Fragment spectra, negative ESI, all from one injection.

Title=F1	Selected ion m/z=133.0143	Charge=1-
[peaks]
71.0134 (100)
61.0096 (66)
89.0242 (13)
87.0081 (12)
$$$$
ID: Fragments: 89.0242 C3H5O3-, 87.0081 C3H3O3-, 71.0134 C3H3O2-. Composition C4H5O5-; not identified further. Eluted at 282 s. Collision energy 40.

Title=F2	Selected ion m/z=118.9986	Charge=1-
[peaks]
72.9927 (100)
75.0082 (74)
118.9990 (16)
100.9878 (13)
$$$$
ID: Composition C3H3O5-; not identified further. Eluted at 283 s. Collision energy 40.

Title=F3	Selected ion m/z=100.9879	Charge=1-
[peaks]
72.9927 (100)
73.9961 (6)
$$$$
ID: C3HO4-; most likely C3H2O4 as [M-H]-. No structure assigned. Eluted at 286 s. Collision energy 40.
Chance of each structure: 4-hydroxyoxetane-2,3-dione, O=C1OC(O)C1=O as [M-H]-: 0.13; 2,3-Dioxopropanoic acid, O=CC(=O)C(=O)O as [M-H]-: 0.09; 2,5,6-trioxatricyclo[2.1.1.01,4]hexan-3-ol, OC1OC23OC12O3 as [M-H]-: 0.06; formyl 2-oxoacetate, O=COC(=O)C=O as [M-H]-: 0.04; Tartronic acid, O=C(O)C(O)C(=O)O as [M-H-H2O]-: 0.03; none of these: 0.65

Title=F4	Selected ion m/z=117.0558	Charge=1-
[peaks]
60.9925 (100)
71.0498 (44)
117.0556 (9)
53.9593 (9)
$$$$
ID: Composition C5H9O3-; not identified further. Eluted at 292 s. Collision energy 40.

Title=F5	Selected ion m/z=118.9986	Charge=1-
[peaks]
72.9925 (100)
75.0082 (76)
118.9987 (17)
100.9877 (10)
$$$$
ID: Composition C3H3O5-; not identified further. Eluted at 294 s. Collision energy 40.

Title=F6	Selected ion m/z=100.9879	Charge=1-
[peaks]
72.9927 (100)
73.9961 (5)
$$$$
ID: C3HO4-; most likely C3H2O4 as [M-H]-. No structure assigned. Eluted at 298 s. Collision energy 40.
Chance of each structure: 4-hydroxyoxetane-2,3-dione, O=C1OC(O)C1=O as [M-H]-: 0.13; 2,3-Dioxopropanoic acid, O=CC(=O)C(=O)O as [M-H]-: 0.09; 2,5,6-trioxatricyclo[2.1.1.01,4]hexan-3-ol, OC1OC23OC12O3 as [M-H]-: 0.06; formyl 2-oxoacetate, O=COC(=O)C=O as [M-H]-: 0.04; Tartronic acid, O=C(O)C(O)C(=O)O as [M-H-H2O]-: 0.03; none of these: 0.65

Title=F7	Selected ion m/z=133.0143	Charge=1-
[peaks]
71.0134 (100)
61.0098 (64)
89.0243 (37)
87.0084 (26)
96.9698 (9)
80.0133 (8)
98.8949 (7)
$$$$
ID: Composition C4H5O5-; not identified further. Eluted at 305 s. Collision energy 40.

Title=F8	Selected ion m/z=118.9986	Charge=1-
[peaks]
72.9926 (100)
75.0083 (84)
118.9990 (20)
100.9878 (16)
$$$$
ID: Composition C3H3O5-; not identified further. Eluted at 305 s. Collision energy 40.

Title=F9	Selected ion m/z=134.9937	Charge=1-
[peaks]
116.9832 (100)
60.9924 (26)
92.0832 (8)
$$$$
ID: Composition C3H3O6-; not identified further. Another ion of the same compound would help confirm this. Eluted at 307 s. Collision energy 40.

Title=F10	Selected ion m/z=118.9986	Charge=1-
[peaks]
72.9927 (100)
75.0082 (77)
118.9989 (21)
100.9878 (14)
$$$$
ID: Composition C3H3O5-; not identified further. Eluted at 317 s. Collision energy 40.

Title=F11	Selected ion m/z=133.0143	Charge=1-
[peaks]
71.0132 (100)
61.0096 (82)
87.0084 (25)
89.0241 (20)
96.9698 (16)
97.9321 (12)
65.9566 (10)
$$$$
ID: Composition C4H5O5-; not identified further. Eluted at 318 s. Collision energy 40.

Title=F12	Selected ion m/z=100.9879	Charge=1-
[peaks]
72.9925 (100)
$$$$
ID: C3HO4-; most likely C3H2O4 as [M-H]-. No structure assigned. Eluted at 321 s. Collision energy 40.
Chance of each structure: 4-hydroxyoxetane-2,3-dione, O=C1OC(O)C1=O as [M-H]-: 0.13; 2,3-Dioxopropanoic acid, O=CC(=O)C(=O)O as [M-H]-: 0.09; 2,5,6-trioxatricyclo[2.1.1.01,4]hexan-3-ol, OC1OC23OC12O3 as [M-H]-: 0.06; formyl 2-oxoacetate, O=COC(=O)C=O as [M-H]-: 0.04; Tartronic acid, O=C(O)C(O)C(=O)O as [M-H-H2O]-: 0.03; none of these: 0.65

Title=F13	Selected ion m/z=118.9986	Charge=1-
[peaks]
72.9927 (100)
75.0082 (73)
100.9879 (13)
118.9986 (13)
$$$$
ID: Main product ions: 100.9879 C3HO4-, 75.0082 C2H3O3-, 72.9927 C2HO3-. Composition C3H3O5-; not identified further. Eluted at 327 s. Collision energy 40.

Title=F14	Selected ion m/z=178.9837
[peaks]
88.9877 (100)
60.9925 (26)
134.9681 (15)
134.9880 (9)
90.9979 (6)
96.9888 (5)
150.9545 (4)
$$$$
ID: Unassigned. Eluted at 328 s. Collision energy 40.

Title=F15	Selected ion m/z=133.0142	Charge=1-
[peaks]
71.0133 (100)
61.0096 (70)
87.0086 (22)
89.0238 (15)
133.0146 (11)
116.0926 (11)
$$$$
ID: Composition C4H5O5-; not identified further. Eluted at 330 s. Collision energy 40.

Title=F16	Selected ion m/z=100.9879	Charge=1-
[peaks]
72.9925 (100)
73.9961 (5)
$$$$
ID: C3HO4-; most likely C3H2O4 as [M-H]-. No structure assigned. Eluted at 332 s. Collision energy 40.
Chance of each structure for C3H2O4 [M-H]-: 4-hydroxyoxetane-2,3-dione, O=C1OC(O)C1=O: 0.18; 2,5,6-trioxatricyclo[2.1.1.01,4]hexan-3-ol, OC1OC23OC12O3: 0.12; formyl 2-oxoacetate, O=COC(=O)C=O: 0.05; none of these: 0.65

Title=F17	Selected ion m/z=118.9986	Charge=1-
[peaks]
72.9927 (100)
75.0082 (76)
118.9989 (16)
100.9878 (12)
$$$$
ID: Composition C3H3O5-; not identified further. Eluted at 338 s. Collision energy 40.

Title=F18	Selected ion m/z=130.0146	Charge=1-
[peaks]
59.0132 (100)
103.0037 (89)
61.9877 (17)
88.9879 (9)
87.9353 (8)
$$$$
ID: Fragments: 103.0037 C3H3O4-, 59.0132 C2H3O2-. Composition C4H4NO4-; not identified further. Eluted at 341 s. Collision energy 40.

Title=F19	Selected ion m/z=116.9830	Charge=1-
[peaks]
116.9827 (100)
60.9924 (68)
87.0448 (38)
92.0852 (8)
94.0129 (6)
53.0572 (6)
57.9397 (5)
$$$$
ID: Composition C3HO5-; not identified further. Eluted at 342 s. Collision energy 40.

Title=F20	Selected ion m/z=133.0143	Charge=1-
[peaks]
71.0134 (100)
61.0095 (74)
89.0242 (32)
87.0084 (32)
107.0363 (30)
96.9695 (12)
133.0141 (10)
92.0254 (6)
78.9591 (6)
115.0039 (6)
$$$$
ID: Fragment formulas: 89.0242 C3H5O3-, 71.0134 C3H3O2-. Composition C4H5O5-; not identified further. Eluted at 342 s. Collision energy 40.

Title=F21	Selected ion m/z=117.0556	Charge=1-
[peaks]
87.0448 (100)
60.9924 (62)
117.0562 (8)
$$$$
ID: Composition C5H9O3-; not identified further. Eluted at 343 s. Collision energy 40.

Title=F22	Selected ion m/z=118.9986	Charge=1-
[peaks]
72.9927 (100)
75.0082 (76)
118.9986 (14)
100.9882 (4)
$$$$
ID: Composition C3H3O5-; not identified further. Eluted at 349 s. Collision energy 40.

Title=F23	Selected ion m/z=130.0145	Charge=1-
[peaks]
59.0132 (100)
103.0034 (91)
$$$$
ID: Assigned ions: 103.0034 C3H3O4-, 59.0132 C2H3O2-. Composition C4H4NO4-; not identified further. Eluted at 352 s. Collision energy 40.

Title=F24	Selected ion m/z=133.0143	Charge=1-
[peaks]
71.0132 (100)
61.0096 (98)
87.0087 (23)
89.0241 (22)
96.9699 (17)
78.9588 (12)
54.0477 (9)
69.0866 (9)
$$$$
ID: Assigned ions: 89.0241 C3H5O3-, 87.0087 C3H3O3-, 71.0132 C3H3O2-. Composition C4H5O5-; not identified further. Eluted at 353 s. Collision energy 40.

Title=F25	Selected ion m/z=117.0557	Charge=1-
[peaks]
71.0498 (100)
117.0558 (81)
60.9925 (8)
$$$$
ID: Main product ions: 71.0498 C4H7O-, 60.9925 CHO3-. Composition C5H9O3-; not identified further. Eluted at 354 s. Collision energy 40.

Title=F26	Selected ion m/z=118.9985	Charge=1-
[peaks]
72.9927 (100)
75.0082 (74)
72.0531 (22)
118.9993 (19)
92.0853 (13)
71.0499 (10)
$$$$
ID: Composition C3H3O5-; not identified further. Eluted at 361 s. Collision energy 40.

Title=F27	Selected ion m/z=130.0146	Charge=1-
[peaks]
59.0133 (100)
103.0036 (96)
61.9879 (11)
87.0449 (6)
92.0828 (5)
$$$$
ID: Composition C4H4NO4-; not identified further. Eluted at 362 s. Collision energy 40.

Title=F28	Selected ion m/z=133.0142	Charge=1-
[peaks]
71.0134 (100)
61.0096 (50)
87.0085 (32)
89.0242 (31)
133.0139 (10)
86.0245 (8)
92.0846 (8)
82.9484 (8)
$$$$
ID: Fragments: 89.0242 C3H5O3-, 87.0085 C3H3O3-, 71.0134 C3H3O2-. Composition C4H5O5-; not identified further. Eluted at 364 s. Collision energy 40.

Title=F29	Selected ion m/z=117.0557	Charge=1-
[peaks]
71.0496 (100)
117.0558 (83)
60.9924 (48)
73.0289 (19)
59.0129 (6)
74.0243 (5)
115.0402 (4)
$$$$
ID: Composition C5H9O3-; not identified further. Eluted at 366 s. Collision energy 40.

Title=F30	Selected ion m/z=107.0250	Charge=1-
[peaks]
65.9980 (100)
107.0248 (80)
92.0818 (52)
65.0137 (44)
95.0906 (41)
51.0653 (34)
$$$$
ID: Fragments: 65.9980 C3NO-, 65.0137 C3HN2-. C5H3N2O-; most likely C5H4N2O as [M-H]-. No structure assigned. Eluted at 372 s. Collision energy 40.

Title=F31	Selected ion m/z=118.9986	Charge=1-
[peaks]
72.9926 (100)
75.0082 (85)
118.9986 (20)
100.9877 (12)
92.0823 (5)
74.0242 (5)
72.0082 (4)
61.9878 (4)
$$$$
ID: Composition C3H3O5-; not identified further. Eluted at 373 s. Collision energy 40.

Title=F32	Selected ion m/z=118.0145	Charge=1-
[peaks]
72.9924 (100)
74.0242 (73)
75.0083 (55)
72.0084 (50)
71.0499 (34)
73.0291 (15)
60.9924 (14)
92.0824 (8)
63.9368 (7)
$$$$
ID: Composition C3H4NO4-; not identified further. Eluted at 375 s. Collision energy 40.

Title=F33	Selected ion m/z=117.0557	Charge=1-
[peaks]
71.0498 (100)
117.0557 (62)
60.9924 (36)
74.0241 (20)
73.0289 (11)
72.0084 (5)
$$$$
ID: Main product ions: 73.0289 C3H5O2-, 71.0498 C4H7O-, 60.9924 CHO3-. Composition C5H9O3-; not identified further. Class: Fatty Acyls. Eluted at 377 s. Collision energy 40.

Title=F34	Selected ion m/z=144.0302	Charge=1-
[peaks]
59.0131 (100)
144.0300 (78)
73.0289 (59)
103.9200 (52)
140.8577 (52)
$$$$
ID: Main product ions: 73.0289 C3H5O2-, 59.0131 C2H3O2-. Composition C5H6NO4-; not identified further. Eluted at 378 s. Collision energy 40.

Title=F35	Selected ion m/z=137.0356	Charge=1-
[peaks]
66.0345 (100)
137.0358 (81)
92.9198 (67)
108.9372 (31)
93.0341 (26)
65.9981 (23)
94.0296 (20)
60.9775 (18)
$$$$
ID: Fragment formulas: 94.0296 C5H4NO-, 66.0345 C4H4N-, 65.9981 C3NO-. Composition C6H5N2O2-; not identified further. Eluted at 380 s. Collision energy 40.

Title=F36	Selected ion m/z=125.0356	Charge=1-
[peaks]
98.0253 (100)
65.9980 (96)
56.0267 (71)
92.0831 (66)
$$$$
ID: C5H5N2O2-; most likely C5H6N2O2 as [M-H]-. No structure assigned. Eluted at 380 s. Collision energy 40.

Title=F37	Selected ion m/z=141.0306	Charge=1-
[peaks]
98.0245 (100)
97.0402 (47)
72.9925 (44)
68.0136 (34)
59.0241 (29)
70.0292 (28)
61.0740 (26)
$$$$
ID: Fragments: 98.0245 C4H4NO2-, 97.0402 C4H5N2O-, 72.9925 C2HO3-. Composition C5H5N2O3-; not identified further. Eluted at 382 s. Collision energy 40.

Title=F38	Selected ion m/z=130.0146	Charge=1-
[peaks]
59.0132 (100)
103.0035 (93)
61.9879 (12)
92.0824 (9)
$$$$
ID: Assigned ions: 103.0035 C3H3O4-, 59.0132 C2H3O2-. Composition C4H4NO4-; not identified further. Eluted at 383 s. Collision energy 40.

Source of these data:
Sample origin: Canis lupus familiaris
Mass spectrometer: Thermo Q Exactive Orbitrap
Material: serum
Run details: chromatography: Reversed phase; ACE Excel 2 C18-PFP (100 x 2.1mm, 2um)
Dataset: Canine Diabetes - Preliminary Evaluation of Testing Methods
